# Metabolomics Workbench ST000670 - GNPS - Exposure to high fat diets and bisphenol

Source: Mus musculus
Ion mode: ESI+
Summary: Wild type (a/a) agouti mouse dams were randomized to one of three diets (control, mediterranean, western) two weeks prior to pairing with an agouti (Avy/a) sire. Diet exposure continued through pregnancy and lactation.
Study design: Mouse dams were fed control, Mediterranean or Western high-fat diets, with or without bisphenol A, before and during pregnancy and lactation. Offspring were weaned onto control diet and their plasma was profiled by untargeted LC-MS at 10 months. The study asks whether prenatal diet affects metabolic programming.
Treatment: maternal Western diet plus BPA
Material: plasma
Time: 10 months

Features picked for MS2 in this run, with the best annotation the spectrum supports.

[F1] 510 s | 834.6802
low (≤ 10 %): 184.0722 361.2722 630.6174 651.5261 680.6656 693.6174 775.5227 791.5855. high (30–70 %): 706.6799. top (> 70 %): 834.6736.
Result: [M+Na]+ of HexCer 42:1;O2, C48H93NO8. This ion alone may not settle the call. (p = 0.93)

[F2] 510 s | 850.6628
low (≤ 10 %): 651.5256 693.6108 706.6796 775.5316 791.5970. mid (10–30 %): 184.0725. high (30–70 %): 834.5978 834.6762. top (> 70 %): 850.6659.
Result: No confident match or formula.

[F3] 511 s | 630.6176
low (≤ 10 %): 252.2685 [C17H34N+] 282.2799 [C18H36NO+] 586.5922 [C40H76NO+] 600.6092 612.6080 [C42H78NO+]. mid (10–30 %): 604.6042 [C40H78NO2+]. high (30–70 %): 264.2689 [C18H34N+]. top (> 70 %): 630.6205 [C42H80NO2+ (precursor)].
Result: The ion is C42H80NO2+. Likely class: Sphingolipids. (p = 1.00)

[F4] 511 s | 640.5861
low (≤ 10 %): 282.2798 604.6046 612.6068 623.5602 [C39H75O5+]. mid (10–30 %): 264.2691 [C18H34N+]. high (30–70 %): 339.2900 [C21H39O3+] 341.3055 [C21H41O3+] 630.6190 640.5885 [C39H78NO5+ (precursor)]. top (> 70 %): 605.5512 [C39H73O4+].
Result: The ion is C39H78NO5+. Likely class: Glycerolipids. (p = 1.00)

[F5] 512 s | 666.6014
low (≤ 10 %): 264.2680 [C18H34N+] 282.2793 630.6187. mid (10–30 %): 636.6278 649.5766 [C41H77O5+]. high (30–70 %): 339.2897 [C21H39O3+] 367.3216 [C23H43O3+] 654.6371. top (> 70 %): 631.5652 [C41H75O4+] 666.6017 [C41H80NO5+ (precursor)].
Result: DG 18:1_20:1, C41H76O5, [M+NH4]+; diacylglycerol by its class-specific fragments.

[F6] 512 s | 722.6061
low (≤ 10 %): 161.1318 301.2154 [C20H29O2+] 604.6041 670.6116 676.6274 709.7169. mid (10–30 %): 319.2265 [C20H31O3+] 687.5712 [C47H75O3+]. high (30–70 %): 722.6083 [C47H80NO4+ (precursor)]. top (> 70 %): 369.3526 [C27H45+].
Result: [M+NH4]+ of CE 20:4;O2, C47H76O4. (p = 0.93)

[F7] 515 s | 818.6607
low (≤ 10 %): 185.0757 519.4006 646.6210 760.5849 [C42H83NO8P+] 786.5960. mid (10–30 %): 184.0727 [C5H15NO4P+]. high (30–70 %): 787.6028. top (> 70 %): 818.6625 [C46H93NO8P+ (precursor)].
Result: phosphatidylcholine; PC 38:0; C46H92NO8P; [M+H]+.

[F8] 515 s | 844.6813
low (≤ 10 %): 351.1357 407.1986 645.4620 760.5764 786.6029 [C44H85NO8P+] 787.6055 827.6656. mid (10–30 %): 184.0728 [C5H15NO4P+] 818.6649 [C46H93NO8P+]. top (> 70 %): 844.6808 [C48H95NO8P+ (precursor)].
Result: Lipid: PC 40:1 (C48H94NO8P, [M+H]+).
